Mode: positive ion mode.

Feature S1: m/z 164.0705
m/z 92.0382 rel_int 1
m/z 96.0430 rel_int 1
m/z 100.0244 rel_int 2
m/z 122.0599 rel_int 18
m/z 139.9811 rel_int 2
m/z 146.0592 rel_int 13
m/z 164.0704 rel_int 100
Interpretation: Ion C9H10NO2+, likely [M+H]+ of C9H9NO2; structure open. Elutes at 1.2 min.
Peak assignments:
  m/z 164.0704 C9H10NO2+ (precursor)
  m/z 146.0592 C9H8NO+ (loss of H2O)
  m/z 122.0599 C7H8NO+ (loss of C2H2O)
Possible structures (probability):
  7-Hydroxy-3,4-dihydrocarbostyril, O=C1CCc2ccc(O)cc2N1 as [M+H]+, p=0.11
  O=C1CCc2cc(O)ccc2N1 as [M+H]+, p=0.11
  2-pyridin-1-ium-1-ylethenyl acetate, CC(=O)OC=C[n+]1ccccc1 as [M]+, p=0.10
  none of these, p=0.68

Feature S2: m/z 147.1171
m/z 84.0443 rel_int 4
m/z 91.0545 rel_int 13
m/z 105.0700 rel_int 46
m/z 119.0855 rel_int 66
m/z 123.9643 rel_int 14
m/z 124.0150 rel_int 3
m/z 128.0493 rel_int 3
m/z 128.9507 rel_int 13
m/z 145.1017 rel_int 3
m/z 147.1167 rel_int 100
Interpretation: The ion is C11H15+. Elutes at 2.6 min.
Peak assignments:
  m/z 147.1167 C11H15+ (precursor)
  m/z 119.0855 C9H11+ (loss of C2H4)
  m/z 105.0700 C8H9+ (loss of C3H6)
  m/z 91.0545 C7H7+ (loss of C4H8)

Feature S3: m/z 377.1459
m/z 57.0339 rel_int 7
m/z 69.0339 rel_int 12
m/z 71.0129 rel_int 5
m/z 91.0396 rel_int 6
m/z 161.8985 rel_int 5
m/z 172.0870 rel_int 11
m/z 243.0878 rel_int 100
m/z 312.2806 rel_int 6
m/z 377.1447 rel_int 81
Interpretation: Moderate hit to Riboflavin, Cc1cc2nc3c(=O)[nH]c(=O)nc-3n(CC(O)C(O)C(O)CO)c2cc1C; C17H20N4O6 as [M+H]+. The formula is firmer than the structure. Compound class: Organoheterocyclic compounds > Pteridines and derivatives. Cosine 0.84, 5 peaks. Elutes at 2.5 min.
Peak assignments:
  m/z 377.1447 C17H21N4O6+ (precursor)
  m/z 243.0878 C12H11N4O2+
  m/z 172.0870 C10H10N3+
  m/z 71.0129 C3H3O2+
  m/z 69.0339 C4H5O+
  m/z 57.0339 C3H5O+

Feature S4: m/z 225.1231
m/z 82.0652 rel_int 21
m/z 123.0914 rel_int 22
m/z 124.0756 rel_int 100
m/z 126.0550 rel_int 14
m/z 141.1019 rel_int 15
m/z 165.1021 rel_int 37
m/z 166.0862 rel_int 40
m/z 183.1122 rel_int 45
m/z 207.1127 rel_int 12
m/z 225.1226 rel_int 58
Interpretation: The ion is C11H17N2O3+. Elutes at 0.4 min.
Peak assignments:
  m/z 225.1226 C11H17N2O3+ (precursor)
  m/z 207.1127 C11H15N2O2+ (loss of H2O)
  m/z 183.1122 C9H15N2O2+ (loss of C2H2O)
  m/z 166.0862 C9H12NO2+ (loss of C2H5NO)
  m/z 165.1021 C9H13N2O+ (loss of C2H4O2)
  m/z 141.1019 C7H13N2O+ (loss of C4H4O2)
  m/z 126.0550 C6H8NO2+ (loss of C5H9NO)
  m/z 124.0756 C7H10NO+
  m/z 123.0914 C7H11N2+
  m/z 82.0652 C5H8N+

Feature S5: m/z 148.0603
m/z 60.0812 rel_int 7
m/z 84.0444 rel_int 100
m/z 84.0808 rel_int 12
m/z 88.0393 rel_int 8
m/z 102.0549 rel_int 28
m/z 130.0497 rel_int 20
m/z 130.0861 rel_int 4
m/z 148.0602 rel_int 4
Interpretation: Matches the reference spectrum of glutamic acid. Formula C5H9NO4, ion [M+H]+, structure NC(CCC(=O)O)C(=O)O. Belongs to Carboxylic acids and derivatives. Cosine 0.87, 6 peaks. Elutes at 0.3 min.
Peak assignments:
  m/z 148.0602 C5H10NO4+ (precursor)
  m/z 130.0497 C5H8NO3+ (loss of H2O)
  m/z 102.0549 C4H8NO2+ (loss of CH2O2)
  m/z 84.0444 C4H6NO+ (loss of CH2O2 + H2O)

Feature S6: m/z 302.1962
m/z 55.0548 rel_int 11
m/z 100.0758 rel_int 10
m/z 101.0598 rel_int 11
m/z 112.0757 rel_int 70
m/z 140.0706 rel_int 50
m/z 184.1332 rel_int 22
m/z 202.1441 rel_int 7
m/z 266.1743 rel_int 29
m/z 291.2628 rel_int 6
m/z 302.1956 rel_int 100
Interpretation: Ion C15H28NO5+, likely [M+H]+ of C15H27NO5; structure open. Class: Fatty Acyls. Elutes at 2.6 min.
Peak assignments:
  m/z 302.1956 C15H28NO5+ (precursor)
  m/z 266.1743 C15H24NO3+ (loss of 2 H2O)
  m/z 202.1441 C10H20NO3+
  m/z 184.1332 C10H18NO2+
  m/z 140.0706 C7H10NO2+
  m/z 112.0757 C6H10NO+
  m/z 101.0598 C5H9O2+
  m/z 100.0758 C5H10NO+
  m/z 55.0548 C4H7+

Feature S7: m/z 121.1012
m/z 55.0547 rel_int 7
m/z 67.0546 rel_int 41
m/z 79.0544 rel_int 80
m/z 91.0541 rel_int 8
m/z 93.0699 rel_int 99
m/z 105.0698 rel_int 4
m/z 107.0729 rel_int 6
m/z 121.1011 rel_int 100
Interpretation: The ion is C9H13+. Elutes at 2.6 min.
Peak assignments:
  m/z 121.1011 C9H13+ (precursor)
  m/z 105.0698 C8H9+ (loss of CH4)
  m/z 93.0699 C7H9+ (loss of C2H4)
  m/z 91.0541 C7H7+ (loss of C2H6)
  m/z 79.0544 C6H7+ (loss of C3H6)
  m/z 67.0546 C5H7+ (loss of C4H6)
  m/z 55.0547 C4H7+ (loss of C5H6)

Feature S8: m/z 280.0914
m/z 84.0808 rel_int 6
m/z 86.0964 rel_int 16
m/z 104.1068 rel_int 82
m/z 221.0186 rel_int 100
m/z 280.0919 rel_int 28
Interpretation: Best structure, with high confidence: Glycero-3-phosphocholine, C[N+](C)(C)CCOP(=O)([O-])OCC(O)CO (C8H20NO6P, [M+Na]+). Class: Glycerophospholipids. Elutes at 0.3 min.
Peak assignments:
  m/z 280.0919 C8H20NNaO6P+ (precursor)
  m/z 221.0186 C5H11NaO6P+ (*CCOP(=O)([O-])OCC(O)CO)
  m/z 104.1068 C5H14NO+ choline
  m/z 86.0964 C5H12N+
  m/z 84.0808 C5H10N+
Possible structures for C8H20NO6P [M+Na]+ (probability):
  Glycero-3-phosphocholine, C[N+](C)(C)CCOP(=O)([O-])OCC(O)CO, p=0.98
  none of these, p=0.02

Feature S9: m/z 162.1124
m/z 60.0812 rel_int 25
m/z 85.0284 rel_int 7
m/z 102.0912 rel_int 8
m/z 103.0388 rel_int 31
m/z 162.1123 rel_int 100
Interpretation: The ion is C7H16NO3+. Elutes at 0.3 min.
Peak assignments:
  m/z 162.1123 C7H16NO3+ (precursor)
  m/z 103.0388 C4H7O3+ (loss of C3H9N)
  m/z 102.0912 C5H12NO+ (loss of C2H4O2)
  m/z 85.0284 C4H5O2+ (loss of C3H11NO)
  m/z 60.0812 C3H10N+

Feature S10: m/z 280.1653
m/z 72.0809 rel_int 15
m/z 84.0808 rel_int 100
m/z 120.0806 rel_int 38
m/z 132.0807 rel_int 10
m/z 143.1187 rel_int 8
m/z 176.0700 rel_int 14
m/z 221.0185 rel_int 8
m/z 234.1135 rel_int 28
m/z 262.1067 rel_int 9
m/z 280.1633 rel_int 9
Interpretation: The ion is C14H22N3O3+. Elutes at 0.5 min.
Peak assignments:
  m/z 280.1633 C14H22N3O3+ (precursor)
  m/z 176.0700 C10H10NO2+
  m/z 143.1187 C7H15N2O+
  m/z 132.0807 C9H10N+
  m/z 120.0806 C8H10N+
  m/z 84.0808 C5H10N+
  m/z 72.0809 C4H10N+

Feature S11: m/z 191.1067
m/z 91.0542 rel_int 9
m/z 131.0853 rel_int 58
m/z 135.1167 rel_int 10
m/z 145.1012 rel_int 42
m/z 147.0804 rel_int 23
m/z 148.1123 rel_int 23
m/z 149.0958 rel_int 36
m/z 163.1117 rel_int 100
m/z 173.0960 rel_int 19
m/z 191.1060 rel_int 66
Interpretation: The ion is C12H15O2+. Elutes at 2.6 min.
Peak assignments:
  m/z 191.1060 C12H15O2+ (precursor)
  m/z 173.0960 C12H13O+ (loss of H2O)
  m/z 163.1117 C11H15O+ (loss of CO)
  m/z 149.0958 C10H13O+ (loss of C2H2O)
  m/z 147.0804 C10H11O+ (loss of C2H4O)
  m/z 145.1012 C11H13+ (loss of CH2O2)
  m/z 135.1167 C10H15+ (loss of C2O2)
  m/z 131.0853 C10H11+ (loss of C2H4O2)
  m/z 91.0542 C7H7+

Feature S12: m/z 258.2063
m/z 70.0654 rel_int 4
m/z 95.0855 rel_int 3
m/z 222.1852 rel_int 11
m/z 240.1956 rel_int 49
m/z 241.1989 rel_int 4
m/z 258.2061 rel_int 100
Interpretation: Ion C14H28NO3+, likely [M+H]+ of C14H27NO3; structure open. Elutes at 2.6 min.
Peak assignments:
  m/z 258.2061 C14H28NO3+ (precursor)
  m/z 240.1956 C14H26NO2+ (loss of H2O)
  m/z 222.1852 C14H24NO+ (loss of 2 H2O)
  m/z 95.0855 C7H11+
  m/z 70.0654 C4H8N+
Possible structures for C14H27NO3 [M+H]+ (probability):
  CC1NC(CCCCCCCC(=O)O)CCC1O, p=0.21
  none of these, p=0.79

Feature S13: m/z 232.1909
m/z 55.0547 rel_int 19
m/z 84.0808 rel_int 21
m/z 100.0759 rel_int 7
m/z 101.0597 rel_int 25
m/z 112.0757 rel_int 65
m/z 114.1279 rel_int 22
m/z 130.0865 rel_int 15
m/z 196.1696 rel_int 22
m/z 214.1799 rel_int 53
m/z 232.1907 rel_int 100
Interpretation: Ion C12H26NO3+, likely [M+H]+ of C12H25NO3; structure open. Elutes at 2.7 min.
Peak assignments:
  m/z 232.1907 C12H26NO3+ (precursor)
  m/z 214.1799 C12H24NO2+ (loss of H2O)
  m/z 196.1696 C12H22NO+ (loss of 2 H2O)
  m/z 130.0865 C6H12NO2+
  m/z 114.1279 C7H16N+
  m/z 112.0757 C6H10NO+
  m/z 101.0597 C5H9O2+
  m/z 100.0759 C5H10NO+
  m/z 84.0808 C5H10N+
  m/z 55.0547 C4H7+

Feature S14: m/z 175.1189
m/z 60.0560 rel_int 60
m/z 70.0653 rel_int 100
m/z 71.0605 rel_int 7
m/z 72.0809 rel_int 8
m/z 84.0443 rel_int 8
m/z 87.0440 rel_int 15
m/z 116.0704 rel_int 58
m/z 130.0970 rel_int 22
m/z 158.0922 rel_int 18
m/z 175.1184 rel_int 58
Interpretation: Tentative: Arginine (C6H14N4O2, [M+H]+), N=C(N)NCCCC(N)C(=O)O, or a close isomer. Compound class: Organic acids and derivatives > Carboxylic acids and derivatives. Elutes at 0.4 min.
Peak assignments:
  m/z 175.1184 C6H15N4O2+ (precursor)
  m/z 158.0922 C6H12N3O2+ (loss of NH3)
  m/z 130.0970 C5H12N3O+ (loss of CH3NO)
  m/z 116.0704 C5H10NO2+ (loss of CH5N3)
  m/z 72.0809 C4H10N+
  m/z 70.0653 C4H8N+

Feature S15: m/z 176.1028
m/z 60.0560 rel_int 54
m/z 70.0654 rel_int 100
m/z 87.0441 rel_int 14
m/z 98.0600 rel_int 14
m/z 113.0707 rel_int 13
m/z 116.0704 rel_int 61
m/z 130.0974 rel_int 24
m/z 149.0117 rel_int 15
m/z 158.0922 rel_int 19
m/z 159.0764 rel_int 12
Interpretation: Ion C6H14N3O3+, likely [M+H]+ of C6H13N3O3; structure open. Elutes at 0.3 min.
Peak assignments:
  m/z 159.0764 C6H11N2O3+ (loss of NH3)
  m/z 158.0922 C6H12N3O2+ (loss of H2O)
  m/z 130.0974 C5H12N3O+ (loss of CH2O2)
  m/z 116.0704 C5H10NO2+ (loss of CH4N2O)
  m/z 113.0707 C5H9N2O+ (loss of CH5NO2)
  m/z 98.0600 C5H8NO+ (loss of CH6N2O2)
  m/z 87.0441 C4H7O2+ (loss of C2H7N3O)
  m/z 70.0654 C4H8N+
Possible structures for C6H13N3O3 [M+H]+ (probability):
  Citrulline, NC(=O)NCCCC(N)C(=O)O, p=0.48
  5-Guanidino-2-hydroxypentanoic acid, N=C(N)NCCCC(O)C(=O)O, p=0.06
  none of these, p=0.46

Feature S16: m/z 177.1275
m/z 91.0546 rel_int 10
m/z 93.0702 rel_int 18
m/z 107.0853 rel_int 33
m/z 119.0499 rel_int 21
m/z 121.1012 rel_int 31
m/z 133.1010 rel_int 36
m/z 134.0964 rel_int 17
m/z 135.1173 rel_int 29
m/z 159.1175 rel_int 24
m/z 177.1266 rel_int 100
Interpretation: The ion is C12H17O+. Elutes at 2.7 min.
Peak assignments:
  m/z 177.1266 C12H17O+ (precursor)
  m/z 159.1175 C12H15+ (loss of H2O)
  m/z 135.1173 C10H15+ (loss of C2H2O)
  m/z 133.1010 C10H13+ (loss of C2H4O)
  m/z 121.1012 C9H13+ (loss of C3H4O)
  m/z 119.0499 C8H7O+ (loss of C4H10)
  m/z 107.0853 C8H11+ (loss of C4H6O)
  m/z 93.0702 C7H9+ (loss of C5H8O)
  m/z 91.0546 C7H7+ (loss of C5H10O)

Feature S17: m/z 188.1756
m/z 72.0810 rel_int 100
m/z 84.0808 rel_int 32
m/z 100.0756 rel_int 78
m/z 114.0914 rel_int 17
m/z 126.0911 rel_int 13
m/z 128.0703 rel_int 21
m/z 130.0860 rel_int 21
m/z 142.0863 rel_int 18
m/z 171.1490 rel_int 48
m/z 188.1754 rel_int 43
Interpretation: Level 2: N1-Acetylspermidine | C9H21N3O | [M+H]+ | CC(=O)NCCCNCCCCN. Class: Organic acids and derivatives > Carboximidic acids and derivatives. Elutes at 0.3 min.
Peak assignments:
  m/z 188.1754 C9H22N3O+ (precursor)
  m/z 171.1490 C9H19N2O+ (loss of NH3)
  m/z 114.0914 C6H12NO+ (loss of C3H10N2)
  m/z 100.0756 C5H10NO+ (*CCCNC(C)=O)
  m/z 84.0808 C5H10N+
  m/z 72.0810 C4H10N+ (*CCCCN)

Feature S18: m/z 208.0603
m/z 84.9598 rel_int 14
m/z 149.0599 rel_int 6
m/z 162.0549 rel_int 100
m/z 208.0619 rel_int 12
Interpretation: Ion C10H10NO4+, likely [M+H]+ of C10H9NO4; structure open. Elutes at 1.8 min.
Peak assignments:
  m/z 208.0619 C10H10NO4+ (precursor)
  m/z 162.0549 C9H8NO2+ (loss of CH2O2)
  m/z 149.0599 C9H9O2+ (loss of CHNO2)

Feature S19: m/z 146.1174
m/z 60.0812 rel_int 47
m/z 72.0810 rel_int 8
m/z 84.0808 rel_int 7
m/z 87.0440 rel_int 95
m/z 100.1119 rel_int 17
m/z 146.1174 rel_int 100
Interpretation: The ion is C7H16NO2+. Elutes at 0.3 min.
Peak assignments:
  m/z 146.1174 C7H16NO2+ (precursor)
  m/z 100.1119 C6H14N+ (loss of CH2O2)
  m/z 87.0440 C4H7O2+ (loss of C3H9N)
  m/z 84.0808 C5H10N+ (loss of C2H6O2)
  m/z 72.0810 C4H10N+ (loss of C3H6O2)
  m/z 60.0812 C3H10N+ (loss of C4H6O2)

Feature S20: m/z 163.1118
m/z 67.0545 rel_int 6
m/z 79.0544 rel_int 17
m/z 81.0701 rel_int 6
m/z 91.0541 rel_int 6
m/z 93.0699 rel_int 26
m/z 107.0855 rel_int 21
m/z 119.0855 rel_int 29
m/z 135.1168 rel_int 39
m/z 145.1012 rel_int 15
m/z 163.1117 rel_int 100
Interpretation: The ion is C11H15O+. Elutes at 2.7 min.
Peak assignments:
  m/z 163.1117 C11H15O+ (precursor)
  m/z 145.1012 C11H13+ (loss of H2O)
  m/z 135.1168 C10H15+ (loss of CO)
  m/z 119.0855 C9H11+ (loss of C2H4O)
  m/z 107.0855 C8H11+ (loss of C3H4O)
  m/z 93.0699 C7H9+ (loss of C4H6O)
  m/z 91.0541 C7H7+ (loss of C4H8O)
  m/z 81.0701 C6H9+ (loss of C5H6O)
  m/z 79.0544 C6H7+ (loss of C5H8O)
  m/z 67.0545 C5H7+ (loss of C6H8O)

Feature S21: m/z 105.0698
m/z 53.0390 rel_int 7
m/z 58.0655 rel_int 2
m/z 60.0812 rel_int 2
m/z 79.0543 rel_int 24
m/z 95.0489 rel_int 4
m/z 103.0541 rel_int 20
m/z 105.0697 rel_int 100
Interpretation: The ion is C8H9+. Elutes at 0.6 min.
Peak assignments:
  m/z 105.0697 C8H9+ (precursor)
  m/z 79.0543 C6H7+ (loss of C2H2)
  m/z 53.0390 C4H5+ (loss of C4H4)

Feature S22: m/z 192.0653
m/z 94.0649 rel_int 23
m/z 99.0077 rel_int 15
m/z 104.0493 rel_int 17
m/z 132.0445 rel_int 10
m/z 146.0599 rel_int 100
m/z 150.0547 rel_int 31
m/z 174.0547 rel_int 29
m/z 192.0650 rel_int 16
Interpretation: Ion C10H10NO3+, likely [M+H]+ of C10H9NO3; structure open. Elutes at 0.5 min.
Peak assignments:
  m/z 192.0650 C10H10NO3+ (precursor)
  m/z 174.0547 C10H8NO2+ (loss of H2O)
  m/z 150.0547 C8H8NO2+ (loss of C2H2O)
  m/z 146.0599 C9H8NO+ (loss of CH2O2)
  m/z 132.0445 C8H6NO+ (loss of C2H4O2)
  m/z 104.0493 C7H6N+ (loss of C3H4O3)
  m/z 99.0077 C4H3O3+ (loss of C6H7N)
  m/z 94.0649 C6H8N+ (loss of C4H2O3)

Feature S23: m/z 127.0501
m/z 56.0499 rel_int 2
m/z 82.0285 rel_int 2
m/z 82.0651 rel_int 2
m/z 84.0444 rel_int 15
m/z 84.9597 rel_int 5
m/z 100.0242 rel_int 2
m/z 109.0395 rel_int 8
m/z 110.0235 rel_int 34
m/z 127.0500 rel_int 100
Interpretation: Putatively Thymine (C5H6N2O2, [M+H]+): Cc1cnc(O)nc1O. Class: Organoheterocyclic compounds > Diazines. Elutes at 0.5 min.
Peak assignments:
  m/z 127.0500 C5H7N2O2+ (precursor)
  m/z 110.0235 C5H4NO2+ (loss of NH3)
  m/z 109.0395 C5H5N2O+ (loss of H2O)
  m/z 84.0444 C4H6NO+ (loss of HNCO)
  m/z 82.0285 C4H4NO+ (loss of CH3NO)
  m/z 56.0499 C3H6N+ (loss of C2HNO2)

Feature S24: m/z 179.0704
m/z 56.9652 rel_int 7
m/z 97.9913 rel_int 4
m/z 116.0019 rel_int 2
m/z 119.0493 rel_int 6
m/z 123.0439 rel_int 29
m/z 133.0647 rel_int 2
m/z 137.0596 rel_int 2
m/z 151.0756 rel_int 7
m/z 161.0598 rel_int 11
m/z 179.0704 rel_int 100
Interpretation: Ion C10H11O3+, likely [M+H]+ of C10H10O3; structure open. Elutes at 2.2 min.
Peak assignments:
  m/z 179.0704 C10H11O3+ (precursor)
  m/z 161.0598 C10H9O2+ (loss of H2O)
  m/z 151.0756 C9H11O2+ (loss of CO)
  m/z 137.0596 C8H9O2+ (loss of C2H2O)
  m/z 133.0647 C9H9O+ (loss of CH2O2)
  m/z 123.0439 C7H7O2+ (loss of C3H4O)
  m/z 119.0493 C8H7O+ (loss of C2H4O2)
Possible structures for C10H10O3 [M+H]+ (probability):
  5,6-dihydroxy-2-methyl-2,3-dihydroinden-1-one, CC1Cc2cc(O)c(O)cc2C1=O, p=0.17
  3-(3,4-dihydroxyphenyl)-2-methylprop-2-enal, CC(C=O)=Cc1ccc(O)c(O)c1, p=0.04
  6,7-dihydroxy-3,4-dihydro-2H-naphthalen-1-one, O=C1CCCc2cc(O)c(O)cc21, p=0.03
  none of these, p=0.76

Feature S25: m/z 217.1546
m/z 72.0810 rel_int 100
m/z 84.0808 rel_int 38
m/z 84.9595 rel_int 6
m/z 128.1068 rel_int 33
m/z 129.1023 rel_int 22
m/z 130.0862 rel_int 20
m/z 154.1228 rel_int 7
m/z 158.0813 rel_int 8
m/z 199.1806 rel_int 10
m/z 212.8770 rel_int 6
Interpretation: Ion C10H21N2O3+, likely [M+H]+ of C10H20N2O3; structure open. Class: Carboxylic acids and derivatives. Elutes at 0.4 min.
Peak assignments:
  m/z 158.0813 C7H12NO3+ (loss of C3H9N)
  m/z 154.1228 C9H16NO+ (loss of CH5NO2)
  m/z 130.0862 C6H12NO2+ (loss of C4H9NO)
  m/z 129.1023 C6H13N2O+ (loss of C4H8O2)
  m/z 128.1068 C7H14NO+ (loss of C3H7NO2)
  m/z 84.0808 C5H10N+
  m/z 72.0810 C4H10N+

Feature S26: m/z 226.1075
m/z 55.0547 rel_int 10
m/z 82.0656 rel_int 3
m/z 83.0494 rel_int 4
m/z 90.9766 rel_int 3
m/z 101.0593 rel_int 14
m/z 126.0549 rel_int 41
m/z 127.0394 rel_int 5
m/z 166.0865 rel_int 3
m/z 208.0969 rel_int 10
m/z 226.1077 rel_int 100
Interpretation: Best ion formula, uncertain: C11H16NO4+. Elutes at 0.7 min.
Peak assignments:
  m/z 226.1077 C11H16NO4+ (precursor)
  m/z 208.0969 C11H14NO3+ (loss of H2O)
  m/z 166.0865 C9H12NO2+ (loss of C2H4O2)
  m/z 127.0394 C6H7O3+ (loss of C5H9NO)
  m/z 126.0549 C6H8NO2+
  m/z 101.0593 C5H9O2+
  m/z 83.0494 C5H7O+
  m/z 82.0656 C5H8N+
  m/z 55.0547 C4H7+
Possible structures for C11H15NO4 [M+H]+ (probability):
  5-(3-hydroxy-2-methyl-4-oxo-1-pyridinyl)pentanoic acid, Cc1c(O)c(=O)ccn1CCCCC(=O)O, p=0.35
  none of these, p=0.65

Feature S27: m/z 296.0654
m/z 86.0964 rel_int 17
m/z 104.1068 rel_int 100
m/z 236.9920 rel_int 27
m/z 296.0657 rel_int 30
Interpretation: Best structure, with high confidence: Glycero-3-phosphocholine, C[N+](C)(C)CCOP(=O)([O-])OCC(O)CO (C8H20NO6P, [M+K]+). Class: Glycerophospholipids. Elutes at 0.3 min.
Peak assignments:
  m/z 296.0657 C8H20KNO6P+ (precursor)
  m/z 236.9920 C5H11KO6P+ (*CCOP(=O)([O-])OCC(O)CO)
  m/z 104.1068 C5H14NO+ choline
  m/z 86.0964 C5H12N+
Possible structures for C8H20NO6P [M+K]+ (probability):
  Glycero-3-phosphocholine, C[N+](C)(C)CCOP(=O)([O-])OCC(O)CO, p=0.95
  none of these, p=0.05

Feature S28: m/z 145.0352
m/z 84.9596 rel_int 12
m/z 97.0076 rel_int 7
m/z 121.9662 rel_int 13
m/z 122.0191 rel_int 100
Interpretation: No confident match or formula. Elutes at 1.8 min.

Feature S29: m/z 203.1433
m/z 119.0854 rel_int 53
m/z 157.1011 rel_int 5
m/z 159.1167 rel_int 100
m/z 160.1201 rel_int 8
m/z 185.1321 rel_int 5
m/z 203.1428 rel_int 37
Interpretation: The ion is C14H19O+. Possibly formed in the source. Elutes at 2.9 min.
Peak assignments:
  m/z 203.1428 C14H19O+ (precursor)
  m/z 185.1321 C14H17+ (loss of H2O)
  m/z 159.1167 C12H15+ (loss of C2H4O)
  m/z 157.1011 C12H13+ (loss of C2H6O)
  m/z 119.0854 C9H11+ (loss of C5H8O)

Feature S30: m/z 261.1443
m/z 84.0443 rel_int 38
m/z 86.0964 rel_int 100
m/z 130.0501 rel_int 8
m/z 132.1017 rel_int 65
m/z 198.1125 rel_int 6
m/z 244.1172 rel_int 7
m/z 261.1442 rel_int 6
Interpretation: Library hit: gamma-Glutamylleucine; C11H20N2O5; [M+H]+; CC(C)CC(N=C(O)CCC(N)C(=O)O)C(=O)O. Isomers are not excluded. Class: Organic acids and derivatives / Carboxylic acids and derivatives. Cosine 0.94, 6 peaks. Elutes at 1.0 min.
Peak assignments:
  m/z 261.1442 C11H21N2O5+ (precursor)
  m/z 244.1172 C11H18NO5+ (loss of NH3)
  m/z 198.1125 C10H16NO3+ (loss of CH5NO2)
  m/z 132.1017 C6H14NO2+
  m/z 130.0501 C5H8NO3+
  m/z 86.0964 C5H12N+
  m/z 84.0443 C4H6NO+

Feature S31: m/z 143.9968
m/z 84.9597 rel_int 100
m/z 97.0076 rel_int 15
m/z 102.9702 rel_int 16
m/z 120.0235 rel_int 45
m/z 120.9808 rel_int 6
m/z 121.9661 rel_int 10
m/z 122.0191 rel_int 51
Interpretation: Unknown. Elutes at 1.8 min.

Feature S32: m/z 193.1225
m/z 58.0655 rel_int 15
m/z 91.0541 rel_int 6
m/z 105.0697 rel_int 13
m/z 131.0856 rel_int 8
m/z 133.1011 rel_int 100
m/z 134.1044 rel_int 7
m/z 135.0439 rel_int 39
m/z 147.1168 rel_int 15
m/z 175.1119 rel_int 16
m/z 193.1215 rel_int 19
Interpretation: The ion is C12H17O2+. Elutes at 2.6 min.
Peak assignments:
  m/z 193.1215 C12H17O2+ (precursor)
  m/z 175.1119 C12H15O+ (loss of H2O)
  m/z 147.1168 C11H15+ (loss of CH2O2)
  m/z 135.0439 C8H7O2+ (loss of C4H10)
  m/z 133.1011 C10H13+ (loss of C2H4O2)
  m/z 131.0856 C10H11+ (loss of C2H6O2)
  m/z 105.0697 C8H9+ (loss of C4H8O2)
  m/z 91.0541 C7H7+

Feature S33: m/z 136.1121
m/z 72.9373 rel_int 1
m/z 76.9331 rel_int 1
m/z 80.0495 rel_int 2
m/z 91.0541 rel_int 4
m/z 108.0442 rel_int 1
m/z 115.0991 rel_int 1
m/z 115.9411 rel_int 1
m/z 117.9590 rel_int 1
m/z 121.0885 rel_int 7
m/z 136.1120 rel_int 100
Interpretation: The ion is C9H14N+. Elutes at 0.8 min.
Peak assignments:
  m/z 136.1120 C9H14N+ (precursor)
  m/z 121.0885 C8H11N+•
  m/z 91.0541 C7H7+ (loss of C2H7N)
  m/z 80.0495 C5H6N+ (loss of C4H8)

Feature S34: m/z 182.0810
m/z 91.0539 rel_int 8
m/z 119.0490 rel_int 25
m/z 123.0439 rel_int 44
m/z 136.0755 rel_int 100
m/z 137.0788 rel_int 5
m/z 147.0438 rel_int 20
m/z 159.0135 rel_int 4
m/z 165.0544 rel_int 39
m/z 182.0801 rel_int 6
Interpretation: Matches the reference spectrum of Tyrosine. Formula C9H11NO3, ion [M+H]+, structure NC(Cc1ccc(O)cc1)C(=O)O. Class: Organic acids and derivatives / Carboxylic acids and derivatives. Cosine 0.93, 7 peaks. Elutes at 0.3 min.
Peak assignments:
  m/z 182.0801 C9H12NO3+ (precursor)
  m/z 165.0544 C9H9O3+ (loss of NH3)
  m/z 147.0438 C9H7O2+ (loss of H2O + NH3)
  m/z 136.0755 C8H10NO+ (loss of CH2O2)
  m/z 123.0439 C7H7O2+ (loss of C2H5NO)
  m/z 119.0490 C8H7O+ (loss of CH5NO2)
  m/z 91.0539 C7H7+ (loss of C2H5NO3)

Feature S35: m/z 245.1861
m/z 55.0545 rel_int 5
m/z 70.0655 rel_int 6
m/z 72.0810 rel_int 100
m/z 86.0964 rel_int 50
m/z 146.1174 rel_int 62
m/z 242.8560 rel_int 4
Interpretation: Ion C12H25N2O3+, likely [M+H]+ of C12H24N2O3; structure open. Class: Carboxylic acids and derivatives. Elutes at 2.7 min.
Peak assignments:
  m/z 146.1174 C7H16NO2+ (loss of C5H9NO)
  m/z 86.0964 C5H12N+
  m/z 72.0810 C4H10N+
  m/z 70.0655 C4H8N+
  m/z 55.0545 C4H7+

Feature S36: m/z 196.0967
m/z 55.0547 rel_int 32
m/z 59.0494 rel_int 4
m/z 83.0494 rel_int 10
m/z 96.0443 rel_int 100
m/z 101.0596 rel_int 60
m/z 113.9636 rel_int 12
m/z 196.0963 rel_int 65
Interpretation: The ion is C10H14NO3+. Elutes at 0.4 min.
Peak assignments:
  m/z 196.0963 C10H14NO3+ (precursor)
  m/z 101.0596 C5H9O2+ (loss of C5H5NO)
  m/z 96.0443 C5H6NO+
  m/z 83.0494 C5H7O+
  m/z 59.0494 C3H7O+
  m/z 55.0547 C4H7+
Possible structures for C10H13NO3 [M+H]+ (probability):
  5-(4-oxo-1-pyridinyl)pentanoic acid, O=C(O)CCCCn1ccc(=O)cc1, p=0.14
  O=C([O-])CCCC[n+]1cccc(O)c1 (in silico), p=0.03
  none of these, p=0.83

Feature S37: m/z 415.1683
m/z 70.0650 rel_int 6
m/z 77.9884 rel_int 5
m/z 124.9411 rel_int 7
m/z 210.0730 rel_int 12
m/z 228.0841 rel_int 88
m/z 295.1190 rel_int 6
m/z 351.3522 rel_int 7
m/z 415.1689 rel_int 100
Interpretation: Ion C16H28N2NaO9+, likely [M+Na]+ of C16H28N2O9; structure open. Class: Organooxygen compounds. Elutes at 0.4 min.
Peak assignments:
  m/z 415.1689 C16H28N2NaO9+ (precursor)
  m/z 228.0841 C8H15NNaO5+
  m/z 210.0730 C8H13NNaO4+
  m/z 70.0650 C4H8N+
Possible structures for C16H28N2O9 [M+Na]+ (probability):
  alpha-FucpNAc-(1->3)-FucpNAc, CC(=O)NC1C(OC2C(O)C(C)OC(O)C2NC(C)=O)OC(C)C(O)C1O, p=0.24
  CC(=O)NC1C(C)OC(OC2C(O)C(O)OC(C)C2NC(C)=O)C(O)C1O, p=0.07
  CC(=O)NC1CC(O)C(CO)OC1OC1C(CO)OCC(NC(C)=O)C1O, p=0.03
  none of these, p=0.66

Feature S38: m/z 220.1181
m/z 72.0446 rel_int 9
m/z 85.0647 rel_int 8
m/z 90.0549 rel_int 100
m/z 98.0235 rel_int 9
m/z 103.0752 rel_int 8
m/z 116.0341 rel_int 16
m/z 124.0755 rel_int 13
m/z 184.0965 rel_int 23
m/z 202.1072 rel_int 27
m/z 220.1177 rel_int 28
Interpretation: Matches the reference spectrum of pantothenic acid. Formula C9H17NO5, ion [M+H]+, structure CC(C)(CO)C(O)C(=O)NCCC(=O)O. (Organic oxygen compounds / Organooxygen compounds). Elutes at 0.5 min.
Peak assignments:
  m/z 220.1177 C9H18NO5+ (precursor)
  m/z 202.1072 C9H16NO4+ (loss of H2O)
  m/z 184.0965 C9H14NO3+ (loss of 2 H2O)
  m/z 124.0755 C7H10NO+ (loss of C2H8O4)
  m/z 116.0341 C4H6NO3+ (*C(=O)NCCC(=O)O)
  m/z 103.0752 C5H11O2+ (*C(O)C(C)(C)CO)
  m/z 98.0235 C4H4NO2+
  m/z 90.0549 C3H8NO2+
  m/z 85.0647 C5H9O+
  m/z 72.0446 C3H6NO+

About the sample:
Sample origin: Rattus
Acquired on: Q Exactive
Preparation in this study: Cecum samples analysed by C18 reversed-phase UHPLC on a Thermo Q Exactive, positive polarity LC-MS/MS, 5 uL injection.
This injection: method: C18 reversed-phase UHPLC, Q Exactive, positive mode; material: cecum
Data set: SEED - Rat Cecum
Keywords: SEED, CMI, rat, cecum
MassIVE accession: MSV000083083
